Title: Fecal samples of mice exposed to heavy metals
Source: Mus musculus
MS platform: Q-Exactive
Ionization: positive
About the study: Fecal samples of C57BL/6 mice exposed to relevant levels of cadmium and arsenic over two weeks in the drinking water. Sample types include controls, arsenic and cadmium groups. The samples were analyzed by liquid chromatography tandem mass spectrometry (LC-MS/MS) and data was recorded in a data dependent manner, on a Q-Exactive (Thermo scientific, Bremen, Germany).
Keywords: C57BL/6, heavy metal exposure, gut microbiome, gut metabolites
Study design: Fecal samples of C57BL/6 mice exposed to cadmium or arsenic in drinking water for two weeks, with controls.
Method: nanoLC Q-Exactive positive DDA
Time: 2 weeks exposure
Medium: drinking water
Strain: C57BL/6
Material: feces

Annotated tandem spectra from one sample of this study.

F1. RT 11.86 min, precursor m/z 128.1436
(128.1439,189) <precursor>
(111.1174,73) <C8H15+ (NH3 lost)>
(111.0811,59)
(111.0448,48)
(110.1052,44)
(87.0449,38)
(83.0864,158) <C6H11+ (C2H7N lost)>
(83.0500,52)
(82.0660,85)
(71.0501,51)
(69.0708,999) <C5H9+ (C3H9N lost)>
(59.0502,31)
(57.0709,32)
(55.0553,197) <C4H7+ (C4H11N lost)>
Result: Composition C8H18N+; not identified further.

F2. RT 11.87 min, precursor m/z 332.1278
(314.1178,294) <C13H20N3O4S+ (H2O lost)>
(286.2024,63)
(273.0877,69)
(272.1866,109)
(268.1303,999) <C12H18N3O4+ (CH4OS lost)>
(255.0776,40)
(197.0386,246) <C8H9N2O2S+>
(174.1495,32)
(169.0435,100) <C7H9N2OS+>
(151.0505,140) <C7H7N2O2+>
(128.1439,36)
(116.0712,35)
(110.0718,31)
(86.0972,67) <C5H12N+>
(84.0816,70) <C5H10N+>
(72.0817,39)
(70.0661,39)
Result: Composition C13H22N3O5S+; not identified further.

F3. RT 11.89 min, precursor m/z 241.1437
(205.1230,253) <C13H17O2+ (2 H2O lost)>
(177.1280,671) <C12H17O+ (CH2O2 + H2O lost)>
(167.0708,204) <C9H11O3+ (C4H10O lost)>
(164.0711,202)
(159.1173,579) <C12H15+ (CH6O4 lost)>
(149.1330,879) <C11H17+ (C2H4O4 lost)>
(149.0966,529) <C10H13O+ (C3H8O3 lost)>
(139.0758,248) <C8H11O2+>
(135.1173,529) <C10H15+>
(131.0860,351) <C10H11+>
(125.0602,195) <C7H9O2+>
(123.1174,576) <C9H15+>
(123.0810,332)
(121.1017,631) <C9H13+>
(119.0861,327) <C9H11+>
(109.1018,298) <C8H13+>
(107.0862,999) <C8H11+>
(95.0863,433) <C7H11+>
(93.0706,556) <C7H9+>
(81.0707,377) <C6H9+>
(79.0551,210) <C6H7+>
(69.0708,891) <C5H9+>
Result: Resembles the [M+H-H2O]+ spectrum of 5-(6-Methyl-6-hydroxyheptyl)furan-2(5H)-one (CC(C)(O)CCCCCC1C=CC(=O)O1, m/z 195.1380); the precursor differs by +CH2O2. 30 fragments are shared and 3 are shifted. That gives C13H21O4+. The scaffold is a hypothesis.

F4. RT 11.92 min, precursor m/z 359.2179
(313.2132,132) <C16H29N2O4+ (CH2O2 lost)>
(245.1139,865) <C10H17N2O5+>
(227.1034,175) <C10H15N2O4+>
(215.1397,103) <C10H19N2O3+>
(203.1033,202) <C8H15N2O4+>
(201.1241,90) <C9H17N2O3+>
(199.1082,108) <C9H15N2O3+>
(182.0821,69) <C9H12NO3+>
(155.1183,999) <C8H15N2O+>
(148.1126,86) <C10H14N+>
(142.0867,147) <C7H12NO2+>
(140.0711,400) <C7H10NO2+>
(139.0507,115) <C6H7N2O2+>
(138.0918,78) <C8H12NO+>
(128.0712,406) <C6H10NO2+>
(116.0712,84) <C5H10NO2+>
(113.1079,150) <C6H13N2+>
(98.0971,66) <C6H12N+>
(96.0815,92) <C6H10N+>
(86.0972,191) <C5H12N+>
(84.0816,291) <C5H10N+>
(70.0661,127) <C4H8N+>
Result: Likely formula C17H30N2O6 ([M+H]+, ion C17H31N2O6+).

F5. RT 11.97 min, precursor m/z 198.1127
(198.1131,122) <precursor>
(181.0502,62)
(180.1023,171) <C10H14NO2+ (H2O lost)>
(167.0344,33)
(155.0707,432) <C8H11O3+ (C2H5N lost)>
(152.1075,209) <C9H14NO+ (CH2O2 lost)>
(140.0472,999) <C7H8O3+•>
(139.0758,35)
(123.0446,232) <C7H7O2+ (C3H9NO lost)>
(95.0499,172) <C6H7O+>
Result: Composition C10H16NO3+; not identified further.

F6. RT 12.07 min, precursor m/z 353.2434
(353.2448,999) <precursor>
(335.2346,385) <C19H31N2O3+ (H2O lost)>
(317.2320,41)
(308.2233,65) <C18H30NO3+ (CH3NO lost)>
(307.1662,66)
(290.2126,170) <C18H28NO2+ (CH5NO2 lost)>
(272.2019,68) <C18H26NO+ (CH7NO3 lost)>
(265.1923,49) <C15H25N2O2+ (C4H8O2 lost)>
(224.1652,104) <C13H22NO2+>
(206.1547,70) <C13H20NO+>
(194.0819,100) <C10H12NO3+>
(190.0540,38)
(188.0712,55) <C11H10NO2+>
(162.0555,133) <C9H8NO2+>
(134.0969,39) <C9H12N+>
(130.0868,197) <C6H12NO2+>
(120.0814,82) <C8H10N+>
(116.0711,44) <C5H10NO2+>
(108.0815,64) <C7H10N+>
(86.0973,55) <C5H12N+>
(84.0816,229) <C5H10N+>
(70.0661,79) <C4H8N+>
Result: Formula only (level 4): C19H32N2O4, [M+H]+.

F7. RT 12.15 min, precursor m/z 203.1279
(167.1071,233) <C10H15O2+ (2 H2O lost)>
(149.0965,618) <C10H13O+ (3 H2O lost)>
(139.1122,74)
(131.0860,151)
(125.0966,62) <C8H13O+ (C2H6O3 lost)>
(125.0602,66) <C7H9O2+ (C3H10O2 lost)>
(123.0809,72) <C8H11O+ (C2H8O3 lost)>
(121.1017,507)
(115.0760,49) <C6H11O2+ (C4H8O2 lost)>
(107.0861,999) <C8H11+ (C2H8O4 lost)>
(105.0705,137)
(99.0447,56) <C5H7O2+>
(97.0655,245) <C6H9O+>
(95.0863,47) <C7H11+>
(95.0499,77) <C6H7O+>
(93.0706,317) <C7H9+>
(81.0707,123) <C6H9+>
(79.0550,302) <C6H7+>
(71.0500,199) <C4H7O+>
(69.0708,100) <C5H9+>
(67.0552,80) <C5H7+>
(57.0345,147) <C3H5O+>
Result: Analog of 10-Hydroxydecanoic acid (O=C(O)CCCCCCCCCO); mass difference +13.9793, +O -H2. 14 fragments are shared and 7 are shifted. Ion C10H19O4+, neutral C10H18O4. The link is tentative.

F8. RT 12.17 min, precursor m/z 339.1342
(339.1383,50) <precursor>
(321.1241,106) <C19H17N2O3+ (H2O lost)>
(293.1287,165)
(236.1075,928) <C16H14NO+>
(215.0821,47) <C12H11N2O2+>
(208.0612,232) <C10H10NO4+>
(194.0819,332) <C10H12NO3+>
(191.1188,47) <C11H15N2O+>
(169.0766,84) <C11H9N2+>
(165.0552,91) <C9H9O3+>
(148.0761,999) <C9H10NO+>
(136.0762,45) <C8H10NO+>
(123.0445,37)
(107.0498,95) <C7H7O+>
(86.0972,35)
(84.0816,41) <C5H10N+>
(70.0660,30)
Result: Likely formula C19H18N2O4 ([M+H]+, ion C19H19N2O4+).
Candidates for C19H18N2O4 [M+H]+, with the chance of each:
O=C(CNC(Cc1ccc(O)cc1)C(=O)O)c1c[nH]c2ccccc12 (in silico), p=0.11
something else, p=0.89

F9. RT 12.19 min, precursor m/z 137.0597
(137.0601,368) <precursor>
(119.0497,118) <C8H7O+ (H2O lost)>
(118.9431,34)
(109.1022,48)
(109.0654,999) <C7H9O+ (CO lost)>
(95.0863,148)
(95.0500,61) <C6H7O+ (C2H2O lost)>
(93.0706,241) <C7H9+ (CO2 lost)>
(91.0550,263) <C7H7+ (CH2O2 lost)>
(90.9484,64)
(81.0707,714) <C6H9+ (C2O2 lost)>
(81.0343,35) <C5H5O+ (C3H4O lost)>
(79.0551,165) <C6H7+ (C2H2O2 lost)>
(74.9537,31)
(67.0552,108) <C5H7+ (C3H2O2 lost)>
Result: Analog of 4-Methylcatechol (Cc1ccc(O)c(O)c1); mass difference +12.0000, +C. (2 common, 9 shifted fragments) That gives C8H8O2 ([M+H]+). The link is tentative.

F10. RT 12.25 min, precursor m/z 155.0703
(155.0708,89) <precursor>
(137.0966,204)
(137.0602,463) <C8H9O2+ (H2O lost)>
(127.0759,57) <C7H11O2+ (CO lost)>
(119.0861,69)
(119.0497,63)
(111.0447,101) <C6H7O2+ (C2H4O lost)>
(110.0716,45)
(109.1018,487)
(109.0654,500) <C7H9O+ (CH2O2 lost)>
(97.0655,545) <C6H9O+ (C2H2O2 lost)>
(95.0862,999)
(95.0499,86) <C6H7O+ (C2H4O2 lost)>
(93.0706,200) <C7H9+ (CH2O3 lost)>
(91.0550,98) <C7H7+ (CH2O2 + H2O lost)>
(85.0656,72) <C5H9O+ (C3H2O2 lost)>
(81.0707,583) <C6H9+ (C2H2O3 lost)>
(79.0551,88) <C6H7+ (C2H4O3 lost)>
(71.0500,46) <C4H7O+ (C4H4O2 lost)>
(69.0708,40) <C5H9+ (C3H2O3 lost)>
(67.0552,340) <C5H7+ (C3H4O3 lost)>
(55.0552,47) <C4H7+>
Result: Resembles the [M+H]+ spectrum of 2-(hydroxymethyl)benzoic acid (O=C(O)c1ccccc1CO, m/z 153.0546); the precursor differs by +H2. (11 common, 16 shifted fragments) So [M+H]+ of C8H10O3. Treat the relationship as a lead only.

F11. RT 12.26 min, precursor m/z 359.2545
(359.2559,233) <precursor>
(323.2339,235) <C18H31N2O3+ (2 H2O lost)>
(296.2226,46) <C17H30NO3+ (CH5NO2 lost)>
(295.2390,53) <C17H31N2O2+ (CH2O2 + H2O lost)>
(212.1654,47) <C12H22NO2+>
(184.1703,41) <C11H22NO+>
(167.1436,57) <C11H19O+>
(149.1330,53) <C11H17+>
(147.1132,183) <C6H15N2O2+>
(133.0322,31)
(130.0867,190) <C6H12NO2+>
(129.1027,444) <C6H13N2O+>
(116.0712,48) <C5H10NO2+>
(86.0972,102) <C5H12N+>
(84.0815,999) <C5H10N+>
(72.0817,62) <C4H10N+>
(70.0660,48) <C4H8N+>
Result: Likely formula C18H34N2O5 ([M+H]+, ion C18H35N2O5+).
Candidates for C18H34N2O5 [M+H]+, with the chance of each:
NCCCCC(NC(=O)CCCCCCCCCCC(=O)O)C(=O)O (in silico), p=0.13
something else, p=0.87

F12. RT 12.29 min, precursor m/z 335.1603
(192.1025,999) <C11H14NO2+>
(166.0867,53) <C9H12NO2+>
(164.1075,40)
(146.0969,433) <C10H12N+>
(126.0919,90) <C7H12NO+>
(126.0555,117) <C6H8NO2+>
(120.0814,129) <C8H10N+>
(116.0712,55) <C5H10NO2+>
(98.0609,31)
(84.0816,41) <C5H10N+>
(82.0660,153) <C5H8N+>
(70.0661,47) <C4H8N+>
(55.0553,35)
Result: Likely formula C17H22N2O5 ([M+H]+, ion C17H23N2O5+). Likely class: Carboxylic acids and derivatives.
Candidates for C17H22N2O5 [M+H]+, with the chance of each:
CC(NC(Cc1ccccc1)C(=O)O)C(=O)N1CCCC1C(=O)O (in silico), p=0.12
something else, p=0.88

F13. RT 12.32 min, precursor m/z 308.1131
(290.2138,68)
(272.0929,76) <C15H14NO4+ (2 H2O lost)>
(244.0967,56)
(236.1372,51)
(235.1337,57)
(226.0865,72) <C14H12NO2+ (CH6O4 lost)>
(218.0818,79) <C12H12NO3+ (C3H6O3 lost)>
(212.1368,57)
(211.1335,100)
(193.1228,53) <C12H17O2+>
(188.0711,88) <C11H10NO2+>
(176.0712,999) <C10H10NO2+>
(172.0763,183) <C11H10NO+>
(161.1330,46) <C12H17+>
(133.0500,51) <C5H9O4+>
(130.0656,969) <C9H8N+>
(115.0396,67) <C5H7O3+>
(97.0291,48) <C5H5O2+>
(85.0290,45) <C4H5O2+>
(84.0816,57) <C5H10N+>
(81.0708,47) <C6H9+>
(73.0293,241) <C3H5O2+>
Result: Likely formula C15H17NO6 ([M+H]+, ion C15H18NO6+).

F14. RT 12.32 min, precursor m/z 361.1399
(361.1403,999) <precursor>
(343.1287,39)
(333.1456,46) <C17H21N2O5+ (CO lost)>
(315.1351,51) <C17H19N2O4+ (CH2O2 lost)>
(301.1195,210) <C16H17N2O4+ (C2H4O2 lost)>
(283.1089,149) <C16H15N2O3+ (C2H6O3 lost)>
(273.1243,412) <C15H17N2O3+ (C3H4O3 lost)>
(255.1136,157) <C15H15N2O2+>
(234.0892,49) <C13H14O4+•>
(227.1187,48) <C14H15N2O+>
(213.0871,110)
(178.0870,35) <C10H12NO2+>
(131.0498,29) <C9H7O+>
(130.0867,33) <C6H12NO2+>
(117.0375,41)
(116.0712,64) <C5H10NO2+>
(107.0497,30) <C7H7O+>
(86.0972,88) <C5H12N+>
(84.0816,109) <C5H10N+>
(81.0344,38) <C5H5O+>
(72.0817,39) <C4H10N+>
(70.0660,51) <C4H8N+>
Result: Likely formula C18H20N2O6 ([M+H]+, ion C18H21N2O6+).

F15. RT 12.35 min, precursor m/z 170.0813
(170.0815,342) <precursor>
(152.0709,999) <C8H10NO2+ (H2O lost)>
(110.0606,310) <C6H8NO+ (C2H4O2 lost)>
Result: Likely formula C8H11NO3 ([M+H]+, ion C8H12NO3+).

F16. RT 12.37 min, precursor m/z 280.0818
(280.0825,103) <precursor>
(262.0717,198) <C13H12NO5+ (H2O lost)>
(167.0902,33)
(166.0867,95) <C9H12NO2+>
(149.0237,36)
(121.0846,151)
(120.0812,550) <C8H10N+>
(87.1003,167)
(86.0971,999)
Result: Best formula C13H13NO6 as [M+H]+; not identified further.

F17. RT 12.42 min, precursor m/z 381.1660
(381.1663,276) <precursor>
(363.1558,999) <C18H23N2O6+ (H2O lost)>
(345.1454,687) <C18H21N2O5+ (2 H2O lost)>
(337.1766,40) <C17H25N2O5+ (CO2 lost)>
(327.1350,120) <C18H19N2O4+ (3 H2O lost)>
(319.1662,34)
(317.1139,65) <C16H17N2O5+ (C2H8O2 lost)>
(139.0506,48) <C6H7N2O2+>
(125.0966,34)
(121.0401,51) <C6H5N2O+>
(97.1019,37)
Result: C18H25N2O7+ fits the precursor and fragments; [M+H]+ of C18H24N2O7. Structure not assigned.

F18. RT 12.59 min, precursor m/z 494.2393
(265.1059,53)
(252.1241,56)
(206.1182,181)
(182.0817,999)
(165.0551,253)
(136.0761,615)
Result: No confident match or formula.

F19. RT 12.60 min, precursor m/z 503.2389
(252.1236,87) <C13H18NO4+>
(243.1232,73) <C12H19O5+>
(226.1160,116)
(225.1124,316) <C12H17O4+>
(207.1021,67) <C12H15O3+>
(206.1181,208) <C12H16NO2+>
(182.0816,999) <C9H12NO3+>
(180.1108,44)
(179.1072,150) <C11H15O2+>
(165.0914,66) <C10H13O2+>
(165.0551,204) <C9H9O3+>
(136.0760,537) <C8H10NO+>
Result: Composition C26H35N2O8+; not identified further.
Candidates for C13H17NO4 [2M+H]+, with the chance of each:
Tyr-C4:0, CCCC(=O)NC(Cc1ccc(O)cc1)C(=O)O, p=0.30
CC(C)C(=O)NC(Cc1ccc(O)cc1)C(=O)O, p=0.18
something else, p=0.52

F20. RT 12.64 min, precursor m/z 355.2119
(355.2138,370) <precursor>
(337.2031,204) <C19H29O5+ (H2O lost)>
(319.1914,592) <C19H27O4+ (2 H2O lost)>
(301.1808,731) <C19H25O3+ (3 H2O lost)>
(283.1701,999) <C19H23O2+ (H8O4 lost)>
(273.1855,267) <C18H25O2+ (CH6O4 lost)>
(271.1698,188) <C18H23O2+ (CH8O4 lost)>
(255.1750,276) <C18H23O+>
(237.1644,198) <C18H21+>
(233.1541,739) <C15H21O2+>
(188.0713,280)
(153.0914,700) <C9H13O2+>
(149.0965,209) <C10H13O+>
(131.0860,247) <C10H11+>
(121.1016,216) <C9H13+>
(119.0860,203) <C9H11+>
(109.1017,454) <C8H13+>
(107.0861,209) <C8H11+>
(95.0862,197) <C7H11+>
(93.0706,234) <C7H9+>
(84.0815,239)
(81.0707,444) <C6H9+>
Result: Level 4: C19H31O6+.
